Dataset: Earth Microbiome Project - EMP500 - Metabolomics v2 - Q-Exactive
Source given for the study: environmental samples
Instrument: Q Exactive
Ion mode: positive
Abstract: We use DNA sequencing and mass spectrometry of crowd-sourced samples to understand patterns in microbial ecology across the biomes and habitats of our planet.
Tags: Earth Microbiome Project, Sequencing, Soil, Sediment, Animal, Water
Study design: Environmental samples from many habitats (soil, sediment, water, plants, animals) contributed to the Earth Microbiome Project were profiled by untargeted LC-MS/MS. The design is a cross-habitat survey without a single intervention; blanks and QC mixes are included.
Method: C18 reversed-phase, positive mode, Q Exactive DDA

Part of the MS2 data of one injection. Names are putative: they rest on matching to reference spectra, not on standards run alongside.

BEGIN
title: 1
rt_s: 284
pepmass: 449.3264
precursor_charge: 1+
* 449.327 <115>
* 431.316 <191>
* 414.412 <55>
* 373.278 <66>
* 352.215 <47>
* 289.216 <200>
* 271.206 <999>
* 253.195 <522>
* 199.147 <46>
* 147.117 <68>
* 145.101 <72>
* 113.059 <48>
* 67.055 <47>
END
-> The ion is C27H45O5+. Class: Steroids and steroid derivatives.
Fragment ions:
m/z 449.327 C27H45O5+ (precursor)
m/z 431.316 C27H43O4+ (H2O lost)
m/z 289.216 C19H29O2+
m/z 271.206 C19H27O+
m/z 199.147 C15H19+
m/z 147.117 C11H15+
m/z 145.101 C11H13+
m/z 113.059 C6H9O2+
m/z 67.055 C5H7+

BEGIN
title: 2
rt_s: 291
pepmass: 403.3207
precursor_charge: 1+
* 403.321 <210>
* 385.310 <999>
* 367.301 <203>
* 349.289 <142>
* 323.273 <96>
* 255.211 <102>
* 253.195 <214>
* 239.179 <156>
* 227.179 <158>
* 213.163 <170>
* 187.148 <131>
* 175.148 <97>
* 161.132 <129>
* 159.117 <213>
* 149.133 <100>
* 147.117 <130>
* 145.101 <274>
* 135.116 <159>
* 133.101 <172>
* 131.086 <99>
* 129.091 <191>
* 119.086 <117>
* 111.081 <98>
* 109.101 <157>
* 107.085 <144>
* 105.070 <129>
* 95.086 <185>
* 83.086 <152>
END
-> The ion is C26H43O3+. Class: Steroids and steroid derivatives.
Fragment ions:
m/z 403.321 C26H43O3+ (precursor)
m/z 385.310 C26H41O2+ (H2O lost)
m/z 349.289 C26H37+ (3 H2O lost)
m/z 323.273 C24H35+ (C2H8O3 lost)
m/z 255.211 C19H27+
m/z 227.179 C17H23+
m/z 213.163 C16H21+
m/z 187.148 C14H19+
m/z 175.148 C13H19+
m/z 161.132 C12H17+
m/z 159.117 C12H15+
m/z 149.133 C11H17+
m/z 147.117 C11H15+
m/z 145.101 C11H13+
m/z 135.116 C10H15+
m/z 133.101 C10H13+
m/z 131.086 C10H11+
m/z 129.091 C7H13O2+
m/z 119.086 C9H11+
m/z 111.081 C7H11O+
m/z 109.101 C8H13+
m/z 107.085 C8H11+
m/z 105.070 C8H9+
m/z 95.086 C7H11+
m/z 83.086 C6H11+

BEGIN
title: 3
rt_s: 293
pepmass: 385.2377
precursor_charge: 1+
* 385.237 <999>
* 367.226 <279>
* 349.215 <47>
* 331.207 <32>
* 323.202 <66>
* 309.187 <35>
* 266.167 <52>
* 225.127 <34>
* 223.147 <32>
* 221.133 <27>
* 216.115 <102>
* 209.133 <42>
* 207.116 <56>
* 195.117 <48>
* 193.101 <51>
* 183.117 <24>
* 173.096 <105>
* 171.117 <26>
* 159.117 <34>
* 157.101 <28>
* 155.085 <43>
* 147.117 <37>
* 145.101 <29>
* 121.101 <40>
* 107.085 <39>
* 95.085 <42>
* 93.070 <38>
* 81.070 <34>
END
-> The ion is C24H33O4+. Class: Steroids and steroid derivatives.
Fragment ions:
m/z 385.237 C24H33O4+ (precursor)
m/z 367.226 C24H31O3+ (H2O lost)
m/z 266.167 C19H22O+•
m/z 225.127 C16H17O+
m/z 223.147 C17H19+
m/z 221.133 C17H17+
m/z 216.115 C14H16O2+•
m/z 209.133 C16H17+
m/z 207.116 C16H15+
m/z 195.117 C15H15+
m/z 193.101 C15H13+
m/z 183.117 C14H15+
m/z 173.096 C12H13O+
m/z 171.117 C13H15+
m/z 159.117 C12H15+
m/z 157.101 C12H13+
m/z 155.085 C12H11+
m/z 147.117 C11H15+
m/z 145.101 C11H13+
m/z 121.101 C9H13+
m/z 107.085 C8H11+
m/z 95.085 C7H11+
m/z 93.070 C7H9+
m/z 81.070 C6H9+

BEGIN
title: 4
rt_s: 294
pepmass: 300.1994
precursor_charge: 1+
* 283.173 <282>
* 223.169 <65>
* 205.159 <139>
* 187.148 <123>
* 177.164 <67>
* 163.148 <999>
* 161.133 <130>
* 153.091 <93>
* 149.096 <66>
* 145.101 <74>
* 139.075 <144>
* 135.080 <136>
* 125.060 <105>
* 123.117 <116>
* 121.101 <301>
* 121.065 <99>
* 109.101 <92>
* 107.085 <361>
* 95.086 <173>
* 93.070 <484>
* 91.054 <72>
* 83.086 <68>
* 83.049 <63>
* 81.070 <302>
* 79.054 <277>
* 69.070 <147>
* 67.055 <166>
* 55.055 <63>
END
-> The ion is C16H30NO2S+.
Fragment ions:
m/z 283.173 C16H27O2S+ (NH3 lost)
m/z 223.169 C14H23O2+ (C2H7NS lost)
m/z 205.159 C14H21O+ (C2H9NOS lost)
m/z 187.148 C14H19+
m/z 177.164 C13H21+
m/z 163.148 C12H19+
m/z 161.133 C12H17+
m/z 153.091 C9H13O2+
m/z 149.096 C10H13O+
m/z 145.101 C11H13+
m/z 139.075 C8H11O2+
m/z 135.080 C9H11O+
m/z 125.060 C7H9O2+
m/z 123.117 C9H15+
m/z 121.101 C9H13+
m/z 121.065 C8H9O+
m/z 109.101 C8H13+
m/z 107.085 C8H11+
m/z 95.086 C7H11+
m/z 93.070 C7H9+
m/z 91.054 C7H7+
m/z 83.086 C6H11+
m/z 83.049 C5H7O+
m/z 81.070 C6H9+
m/z 79.054 C6H7+
m/z 69.070 C5H9+
m/z 67.055 C5H7+
m/z 55.055 C4H7+

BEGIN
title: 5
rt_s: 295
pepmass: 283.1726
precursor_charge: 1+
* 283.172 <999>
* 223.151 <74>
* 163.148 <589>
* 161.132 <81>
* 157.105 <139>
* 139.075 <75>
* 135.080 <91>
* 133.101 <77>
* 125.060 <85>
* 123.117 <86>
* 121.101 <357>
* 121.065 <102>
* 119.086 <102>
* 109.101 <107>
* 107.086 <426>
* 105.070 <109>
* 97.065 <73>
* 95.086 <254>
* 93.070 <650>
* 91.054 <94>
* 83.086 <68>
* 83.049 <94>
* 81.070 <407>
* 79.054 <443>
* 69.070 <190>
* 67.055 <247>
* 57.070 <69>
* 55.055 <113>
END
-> Ion formula probably C16H27O2S+. Another ion of the same compound would help confirm this.
Fragment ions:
m/z 283.172 C16H27O2S+ (precursor)
m/z 223.151 C14H23S+ (C2H4O2 lost)
m/z 163.148 C12H19+
m/z 161.132 C12H17+
m/z 157.105 C9H17S+
m/z 139.075 C8H11O2+
m/z 135.080 C9H11O+
m/z 133.101 C10H13+
m/z 125.060 C7H9O2+
m/z 123.117 C9H15+
m/z 121.101 C9H13+
m/z 121.065 C8H9O+
m/z 119.086 C9H11+
m/z 109.101 C8H13+
m/z 107.086 C8H11+
m/z 105.070 C8H9+
m/z 97.065 C6H9O+
m/z 95.086 C7H11+
m/z 93.070 C7H9+
m/z 91.054 C7H7+
m/z 83.086 C6H11+
m/z 83.049 C5H7O+
m/z 81.070 C6H9+
m/z 79.054 C6H7+
m/z 69.070 C5H9+
m/z 67.055 C5H7+
m/z 57.070 C4H9+
m/z 55.055 C4H7+

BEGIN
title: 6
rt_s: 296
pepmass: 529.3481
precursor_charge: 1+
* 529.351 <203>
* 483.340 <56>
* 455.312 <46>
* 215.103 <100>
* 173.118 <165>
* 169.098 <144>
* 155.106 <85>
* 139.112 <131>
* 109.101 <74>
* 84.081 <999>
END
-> Ion formula probably C27H49N2O8+. Another ion of the same compound would help confirm this.
Fragment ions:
m/z 529.351 C27H49N2O8+ (precursor)
m/z 455.312 C24H43N2O6+ (C3H6O2 lost)
m/z 215.103 C9H15N2O4+
m/z 173.118 C9H17O3+
m/z 169.098 C8H13N2O2+
m/z 155.106 C9H15O2+
m/z 139.112 C9H15O+
m/z 109.101 C8H13+
m/z 84.081 C5H10N+

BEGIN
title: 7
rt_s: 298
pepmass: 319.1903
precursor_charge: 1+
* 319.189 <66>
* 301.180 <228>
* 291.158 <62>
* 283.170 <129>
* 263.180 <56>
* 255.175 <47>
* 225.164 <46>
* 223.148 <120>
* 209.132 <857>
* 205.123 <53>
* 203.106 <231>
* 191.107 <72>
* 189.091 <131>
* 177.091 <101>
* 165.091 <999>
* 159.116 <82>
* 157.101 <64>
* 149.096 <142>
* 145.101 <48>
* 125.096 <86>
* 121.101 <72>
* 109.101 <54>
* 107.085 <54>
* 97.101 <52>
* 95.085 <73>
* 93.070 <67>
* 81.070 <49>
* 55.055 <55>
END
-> The ion is C19H27O4+.
Fragment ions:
m/z 319.189 C19H27O4+ (precursor)
m/z 301.180 C19H25O3+ (H2O lost)
m/z 283.170 C19H23O2+ (2 H2O lost)
m/z 255.175 C18H23O+ (CH2O2 + H2O lost)
m/z 225.164 C17H21+ (C2H6O4 lost)
m/z 223.148 C17H19+ (C2H8O4 lost)
m/z 209.132 C16H17+
m/z 205.123 C13H17O2+
m/z 203.106 C13H15O2+
m/z 191.107 C12H15O2+
m/z 189.091 C12H13O2+
m/z 177.091 C11H13O2+
m/z 165.091 C10H13O2+
m/z 159.116 C12H15+
m/z 157.101 C12H13+
m/z 149.096 C10H13O+
m/z 145.101 C11H13+
m/z 125.096 C8H13O+
m/z 121.101 C9H13+
m/z 109.101 C8H13+
m/z 107.085 C8H11+
m/z 97.101 C7H13+
m/z 95.085 C7H11+
m/z 93.070 C7H9+
m/z 81.070 C6H9+
m/z 55.055 C4H7+

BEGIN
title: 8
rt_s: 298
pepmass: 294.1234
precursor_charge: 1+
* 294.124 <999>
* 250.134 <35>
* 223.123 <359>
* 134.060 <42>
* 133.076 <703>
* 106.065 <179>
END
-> Likely formula C17H15N3O2 ([M+H]+, ion C17H16N3O2+).
Fragment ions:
m/z 294.124 C17H16N3O2+ (precursor)
m/z 250.134 C16H16N3+ (CO2 lost)
m/z 223.123 C15H15N2+ (C2HNO2 lost)
m/z 134.060 C8H8NO+
m/z 133.076 C8H9N2+
m/z 106.065 C7H8N+

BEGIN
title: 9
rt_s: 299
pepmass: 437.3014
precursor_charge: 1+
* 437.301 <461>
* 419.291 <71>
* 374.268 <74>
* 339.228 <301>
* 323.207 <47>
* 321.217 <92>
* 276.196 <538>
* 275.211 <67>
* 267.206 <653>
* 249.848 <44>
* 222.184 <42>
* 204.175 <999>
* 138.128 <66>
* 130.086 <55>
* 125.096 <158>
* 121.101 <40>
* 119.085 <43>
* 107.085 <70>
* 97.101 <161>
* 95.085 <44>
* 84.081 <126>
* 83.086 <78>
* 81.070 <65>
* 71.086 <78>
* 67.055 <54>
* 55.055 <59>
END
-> Ion formula probably C24H41N2O5+.
Fragment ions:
m/z 437.301 C24H41N2O5+ (precursor)
m/z 419.291 C24H39N2O4+ (H2O lost)
m/z 374.268 C23H36NO3+ (CH5NO2 lost)
m/z 339.228 C18H31N2O4+ (C6H10O lost)
m/z 321.217 C18H29N2O3+
m/z 276.196 C17H26NO2+
m/z 275.211 C17H27N2O+
m/z 267.206 C15H27N2O2+
m/z 204.175 C14H22N+
m/z 138.128 C9H16N+
m/z 130.086 C6H12NO2+
m/z 125.096 C8H13O+
m/z 121.101 C9H13+
m/z 119.085 C9H11+
m/z 107.085 C8H11+
m/z 97.101 C7H13+
m/z 95.085 C7H11+
m/z 84.081 C5H10N+
m/z 83.086 C6H11+
m/z 81.070 C6H9+
m/z 71.086 C5H11+
m/z 67.055 C5H7+
m/z 55.055 C4H7+

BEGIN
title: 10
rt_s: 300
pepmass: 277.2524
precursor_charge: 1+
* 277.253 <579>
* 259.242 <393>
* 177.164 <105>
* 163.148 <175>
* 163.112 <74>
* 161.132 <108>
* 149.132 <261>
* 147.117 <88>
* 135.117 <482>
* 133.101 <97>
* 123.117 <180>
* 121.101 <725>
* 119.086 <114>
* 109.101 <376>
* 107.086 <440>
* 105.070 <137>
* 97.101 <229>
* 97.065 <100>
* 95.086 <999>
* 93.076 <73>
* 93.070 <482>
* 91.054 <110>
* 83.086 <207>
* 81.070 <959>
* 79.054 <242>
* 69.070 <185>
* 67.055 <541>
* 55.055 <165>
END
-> The ion is C19H33O+.
Fragment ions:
m/z 277.253 C19H33O+ (precursor)
m/z 259.242 C19H31+ (H2O lost)
m/z 177.164 C13H21+
m/z 163.148 C12H19+
m/z 163.112 C11H15O+
m/z 161.132 C12H17+
m/z 149.132 C11H17+
m/z 147.117 C11H15+
m/z 135.117 C10H15+
m/z 133.101 C10H13+
m/z 123.117 C9H15+
m/z 121.101 C9H13+
m/z 119.086 C9H11+
m/z 109.101 C8H13+
m/z 107.086 C8H11+
m/z 105.070 C8H9+
m/z 97.101 C7H13+
m/z 97.065 C6H9O+
m/z 95.086 C7H11+
m/z 93.070 C7H9+
m/z 91.054 C7H7+
m/z 83.086 C6H11+
m/z 81.070 C6H9+
m/z 79.054 C6H7+
m/z 69.070 C5H9+
m/z 67.055 C5H7+
m/z 55.055 C4H7+

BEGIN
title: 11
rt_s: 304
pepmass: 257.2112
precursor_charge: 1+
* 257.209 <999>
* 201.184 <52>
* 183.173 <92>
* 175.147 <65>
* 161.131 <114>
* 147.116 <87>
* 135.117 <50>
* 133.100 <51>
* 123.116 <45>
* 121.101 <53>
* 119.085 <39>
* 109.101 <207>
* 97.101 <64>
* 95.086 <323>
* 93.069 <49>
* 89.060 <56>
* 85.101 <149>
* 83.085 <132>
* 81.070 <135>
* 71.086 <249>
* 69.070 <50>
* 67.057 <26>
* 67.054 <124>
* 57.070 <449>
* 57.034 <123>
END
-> C15H30O4, seen as [M+H-H2O]+: MG 12:0. Class: monoacylglycerol.
Fragment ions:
m/z 257.209 C15H29O3+ (precursor)
m/z 201.184 C12H25O2+ (C3H4O lost)
m/z 183.173 C12H23O+ (C3H6O2 lost)
m/z 133.100 C10H13+
m/z 123.116 C9H15+
m/z 121.101 C9H13+
m/z 119.085 C9H11+
m/z 109.101 C8H13+
m/z 97.101 C7H13+
m/z 95.086 C7H11+
m/z 93.069 C7H9+
m/z 85.101 C6H13+
m/z 83.085 C6H11+
m/z 81.070 C6H9+
m/z 71.086 C5H11+
m/z 69.070 C5H9+
m/z 67.054 C5H7+
m/z 57.070 C4H9+
m/z 57.034 C3H5O+

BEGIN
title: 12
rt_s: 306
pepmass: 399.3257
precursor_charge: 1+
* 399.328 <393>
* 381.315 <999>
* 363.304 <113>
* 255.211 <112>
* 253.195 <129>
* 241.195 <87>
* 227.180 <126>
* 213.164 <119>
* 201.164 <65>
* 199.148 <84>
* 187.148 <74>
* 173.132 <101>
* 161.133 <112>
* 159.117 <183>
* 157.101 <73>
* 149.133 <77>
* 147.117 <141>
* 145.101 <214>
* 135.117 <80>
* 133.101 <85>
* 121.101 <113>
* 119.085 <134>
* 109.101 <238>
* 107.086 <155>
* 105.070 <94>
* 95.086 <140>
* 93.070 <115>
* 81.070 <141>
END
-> Level 3: related to the [M+H]+ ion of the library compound, CC(C)CCCC(C)C1CCC2C3CC4OC45CC(O)CCC5(C)C3CCC12C, with -H4 (-4.0313 Da). (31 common, 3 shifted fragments) That gives C27H42O2 ([M+H]+). Reads as four fewer hydrogens (two more double bonds or rings). The scaffold is a hypothesis.
Fragment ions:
m/z 399.328 C27H43O2+ (precursor)
m/z 381.315 C27H41O+ (H2O lost)
m/z 363.304 C27H39+ (2 H2O lost)
m/z 255.211 C19H27+
m/z 241.195 C18H25+
m/z 227.180 C17H23+
m/z 213.164 C16H21+
m/z 201.164 C15H21+
m/z 199.148 C15H19+
m/z 187.148 C14H19+
m/z 173.132 C13H17+
m/z 161.133 C12H17+
m/z 159.117 C12H15+
m/z 157.101 C12H13+
m/z 149.133 C11H17+
m/z 147.117 C11H15+
m/z 145.101 C11H13+
m/z 135.117 C10H15+
m/z 133.101 C10H13+
m/z 121.101 C9H13+
m/z 119.085 C9H11+
m/z 109.101 C8H13+
m/z 107.086 C8H11+
m/z 105.070 C8H9+
m/z 95.086 C7H11+
m/z 93.070 C7H9+
m/z 81.070 C6H9+

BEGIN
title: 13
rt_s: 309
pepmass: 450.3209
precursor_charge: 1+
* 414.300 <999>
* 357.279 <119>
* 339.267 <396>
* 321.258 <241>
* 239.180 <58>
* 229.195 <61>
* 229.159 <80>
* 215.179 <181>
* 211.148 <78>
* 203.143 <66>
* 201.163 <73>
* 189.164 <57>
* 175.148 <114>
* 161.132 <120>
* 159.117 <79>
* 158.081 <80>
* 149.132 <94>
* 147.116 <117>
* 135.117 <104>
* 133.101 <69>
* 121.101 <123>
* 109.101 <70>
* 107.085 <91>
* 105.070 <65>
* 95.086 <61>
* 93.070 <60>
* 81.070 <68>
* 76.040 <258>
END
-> Glycoursodeoxycholic acid, C26H43NO5, [M+H]+, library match (level 2). SMILES C12C(O)CC3CC(O)CCC3(C)C1CCC1(C)C(C(C)CCC(=O)NCC(=O)O)CCC21 Ambiguous: glycodeoxycholic acid (CC(CCC(=O)NCC(=O)O)C1CCC2C3CCC4CC(O)CCC4(C)C3CC(O)C12C) fits too. (Lipids and lipid-like molecules > Steroids and steroid derivatives).
Fragment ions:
m/z 414.300 C26H40NO3+ (2 H2O lost)
m/z 339.267 C24H35O+
m/z 321.258 C24H33+
m/z 239.180 C18H23+
m/z 229.195 C17H25+
m/z 229.159 C16H21O+
m/z 215.179 C16H23+
m/z 211.148 C16H19+
m/z 201.163 C15H21+
m/z 189.164 C14H21+
m/z 175.148 C13H19+
m/z 161.132 C12H17+
m/z 159.117 C12H15+
m/z 158.081 C7H12NO3+
m/z 149.132 C11H17+
m/z 147.116 C11H15+
m/z 135.117 C10H15+
m/z 133.101 C10H13+
m/z 121.101 C9H13+
m/z 109.101 C8H13+
m/z 107.085 C8H11+
m/z 105.070 C8H9+
m/z 95.086 C7H11+
m/z 93.070 C7H9+
m/z 81.070 C6H9+
m/z 76.040 C2H6NO2+

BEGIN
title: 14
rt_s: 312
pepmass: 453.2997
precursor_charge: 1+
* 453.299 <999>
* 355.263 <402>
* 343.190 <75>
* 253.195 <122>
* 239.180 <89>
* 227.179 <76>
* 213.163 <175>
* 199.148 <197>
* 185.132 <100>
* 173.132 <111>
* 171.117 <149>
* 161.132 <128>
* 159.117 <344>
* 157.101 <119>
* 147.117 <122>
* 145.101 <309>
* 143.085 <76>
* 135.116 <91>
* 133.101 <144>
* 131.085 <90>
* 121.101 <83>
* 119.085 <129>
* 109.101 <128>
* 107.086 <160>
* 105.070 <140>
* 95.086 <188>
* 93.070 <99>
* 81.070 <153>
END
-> The ion is C29H41O4+. Another ion of the same compound would help confirm this.
Fragment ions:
m/z 453.299 C29H41O4+ (precursor)
m/z 355.263 C24H35O2+ (C5H6O2 lost)
m/z 343.190 C21H27O4+
m/z 253.195 C19H25+
m/z 239.180 C18H23+
m/z 227.179 C17H23+
m/z 213.163 C16H21+
m/z 199.148 C15H19+
m/z 185.132 C14H17+
m/z 173.132 C13H17+
m/z 171.117 C13H15+
m/z 161.132 C12H17+
m/z 159.117 C12H15+
m/z 157.101 C12H13+
m/z 147.117 C11H15+
m/z 145.101 C11H13+
m/z 143.085 C11H11+
m/z 135.116 C10H15+
m/z 133.101 C10H13+
m/z 131.085 C10H11+
m/z 121.101 C9H13+
m/z 119.085 C9H11+
m/z 109.101 C8H13+
m/z 107.086 C8H11+
m/z 105.070 C8H9+
m/z 95.086 C7H11+
m/z 93.070 C7H9+
m/z 81.070 C6H9+

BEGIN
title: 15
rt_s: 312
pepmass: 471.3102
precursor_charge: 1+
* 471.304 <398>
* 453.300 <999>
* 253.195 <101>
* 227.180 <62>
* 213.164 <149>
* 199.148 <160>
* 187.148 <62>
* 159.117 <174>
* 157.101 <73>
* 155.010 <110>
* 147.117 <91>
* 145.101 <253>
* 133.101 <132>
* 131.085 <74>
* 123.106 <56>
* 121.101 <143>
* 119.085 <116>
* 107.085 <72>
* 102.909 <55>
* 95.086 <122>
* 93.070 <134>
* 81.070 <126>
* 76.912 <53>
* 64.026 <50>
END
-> The ion is C29H43O5+. Class: Steroids and steroid derivatives.
Fragment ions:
m/z 453.300 C29H41O4+ (H2O lost)
m/z 253.195 C19H25+
m/z 227.180 C17H23+
m/z 213.164 C16H21+
m/z 199.148 C15H19+
m/z 187.148 C14H19+
m/z 159.117 C12H15+
m/z 157.101 C12H13+
m/z 147.117 C11H15+
m/z 145.101 C11H13+
m/z 133.101 C10H13+
m/z 131.085 C10H11+
m/z 121.101 C9H13+
m/z 119.085 C9H11+
m/z 107.085 C8H11+
m/z 95.086 C7H11+
m/z 93.070 C7H9+
m/z 81.070 C6H9+

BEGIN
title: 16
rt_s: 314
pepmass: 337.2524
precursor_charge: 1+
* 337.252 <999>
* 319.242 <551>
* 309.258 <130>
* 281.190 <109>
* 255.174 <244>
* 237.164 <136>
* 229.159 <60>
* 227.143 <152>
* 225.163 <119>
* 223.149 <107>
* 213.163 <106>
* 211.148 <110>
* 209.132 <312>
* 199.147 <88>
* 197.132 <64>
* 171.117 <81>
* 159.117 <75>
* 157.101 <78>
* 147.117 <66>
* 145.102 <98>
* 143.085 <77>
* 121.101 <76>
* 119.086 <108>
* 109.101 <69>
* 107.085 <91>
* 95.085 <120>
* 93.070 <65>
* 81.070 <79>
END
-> The ion is C24H33O+.
Fragment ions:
m/z 337.252 C24H33O+ (precursor)
m/z 319.242 C24H31+ (H2O lost)
m/z 309.258 C23H33+ (CO lost)
m/z 281.190 C20H25O+ (C4H8 lost)
m/z 255.174 C18H23O+ (C6H10 lost)
m/z 237.164 C18H21+
m/z 229.159 C16H21O+
m/z 227.143 C16H19O+
m/z 225.163 C17H21+
m/z 223.149 C17H19+
m/z 213.163 C16H21+
m/z 211.148 C16H19+
m/z 209.132 C16H17+
m/z 199.147 C15H19+
m/z 197.132 C15H17+
m/z 171.117 C13H15+
m/z 159.117 C12H15+
m/z 157.101 C12H13+
m/z 147.117 C11H15+
m/z 145.102 C11H13+
m/z 143.085 C11H11+
m/z 121.101 C9H13+
m/z 119.086 C9H11+
m/z 109.101 C8H13+
m/z 107.085 C8H11+
m/z 95.085 C7H11+
m/z 93.070 C7H9+
m/z 81.070 C6H9+

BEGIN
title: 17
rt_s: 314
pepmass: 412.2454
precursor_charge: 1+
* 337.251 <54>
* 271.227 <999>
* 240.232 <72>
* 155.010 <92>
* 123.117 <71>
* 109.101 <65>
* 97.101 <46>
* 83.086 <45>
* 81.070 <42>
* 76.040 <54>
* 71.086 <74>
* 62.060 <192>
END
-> lysophosphatidylethanolamine; LPE 13:0; C18H38NO7P; [M+H]+.
Fragment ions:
m/z 337.251 C17H38O4P+ (CHNO3 lost)
m/z 271.227 C16H31O3+
m/z 240.232 C15H30NO+
m/z 155.010 C3H8O5P+
m/z 123.117 C9H15+
m/z 109.101 C8H13+
m/z 97.101 C7H13+
m/z 83.086 C6H11+
m/z 81.070 C6H9+
m/z 76.040 C2H6NO2+
m/z 71.086 C5H11+
m/z 62.060 C2H8NO+

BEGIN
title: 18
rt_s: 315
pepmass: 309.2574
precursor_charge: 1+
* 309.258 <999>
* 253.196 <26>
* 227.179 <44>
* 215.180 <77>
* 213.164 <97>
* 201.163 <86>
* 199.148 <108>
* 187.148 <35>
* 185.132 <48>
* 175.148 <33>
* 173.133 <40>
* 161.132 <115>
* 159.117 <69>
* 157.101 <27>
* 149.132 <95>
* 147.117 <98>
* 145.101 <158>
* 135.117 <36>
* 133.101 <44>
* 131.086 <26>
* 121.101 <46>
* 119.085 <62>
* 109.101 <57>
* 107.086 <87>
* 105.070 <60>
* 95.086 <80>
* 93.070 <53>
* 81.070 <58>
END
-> The ion is C23H33+. Another ion of the same compound would help confirm this.
Fragment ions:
m/z 309.258 C23H33+ (precursor)
m/z 227.179 C17H23+ (C6H10 lost)
m/z 215.180 C16H23+ (C7H10 lost)
m/z 213.164 C16H21+ (C7H12 lost)
m/z 201.163 C15H21+
m/z 199.148 C15H19+
m/z 187.148 C14H19+
m/z 185.132 C14H17+
m/z 175.148 C13H19+
m/z 173.133 C13H17+
m/z 161.132 C12H17+
m/z 159.117 C12H15+
m/z 157.101 C12H13+
m/z 149.132 C11H17+
m/z 147.117 C11H15+
m/z 145.101 C11H13+
m/z 135.117 C10H15+
m/z 133.101 C10H13+
m/z 131.086 C10H11+
m/z 121.101 C9H13+
m/z 119.085 C9H11+
m/z 109.101 C8H13+
m/z 107.086 C8H11+
m/z 105.070 C8H9+
m/z 95.086 C7H11+
m/z 93.070 C7H9+
m/z 81.070 C6H9+

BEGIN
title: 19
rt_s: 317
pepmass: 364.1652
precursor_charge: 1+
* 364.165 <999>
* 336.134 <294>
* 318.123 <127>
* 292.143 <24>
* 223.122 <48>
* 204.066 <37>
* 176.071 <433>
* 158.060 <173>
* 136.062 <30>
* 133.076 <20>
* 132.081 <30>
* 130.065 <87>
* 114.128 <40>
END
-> Ion formula probably C21H22N3O3+.
Fragment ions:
m/z 364.165 C21H22N3O3+ (precursor)
m/z 336.134 C19H18N3O3+ (C2H4 lost)
m/z 318.123 C19H16N3O2+ (C2H6O lost)
m/z 223.122 C15H15N2+
m/z 204.066 C11H10NO3+
m/z 176.071 C10H10NO2+
m/z 158.060 C10H8NO+
m/z 133.076 C8H9N2+
m/z 132.081 C9H10N+
m/z 130.065 C9H8N+

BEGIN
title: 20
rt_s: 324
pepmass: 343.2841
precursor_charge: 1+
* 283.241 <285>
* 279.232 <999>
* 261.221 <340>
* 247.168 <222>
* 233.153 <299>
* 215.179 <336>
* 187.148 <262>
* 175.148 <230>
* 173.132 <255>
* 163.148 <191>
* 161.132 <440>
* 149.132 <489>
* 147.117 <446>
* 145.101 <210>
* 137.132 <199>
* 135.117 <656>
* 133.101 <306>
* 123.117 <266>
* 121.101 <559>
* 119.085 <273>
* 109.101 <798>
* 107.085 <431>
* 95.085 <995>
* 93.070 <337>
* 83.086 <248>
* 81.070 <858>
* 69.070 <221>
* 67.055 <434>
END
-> Likely formula C20H38O4 ([M+H]+, ion C20H39O4+). Class: Fatty Acyls.
Fragment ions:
m/z 279.232 C18H31O2+ (C2H8O2 lost)
m/z 261.221 C18H29O+ (C2H10O3 lost)
m/z 187.148 C14H19+
m/z 175.148 C13H19+
m/z 173.132 C13H17+
m/z 163.148 C12H19+
m/z 161.132 C12H17+
m/z 149.132 C11H17+
m/z 147.117 C11H15+
m/z 145.101 C11H13+
m/z 137.132 C10H17+
m/z 135.117 C10H15+
m/z 133.101 C10H13+
m/z 123.117 C9H15+
m/z 121.101 C9H13+
m/z 119.085 C9H11+
m/z 109.101 C8H13+
m/z 107.085 C8H11+
m/z 95.085 C7H11+
m/z 93.070 C7H9+
m/z 83.086 C6H11+
m/z 81.070 C6H9+
m/z 69.070 C5H9+
m/z 67.055 C5H7+
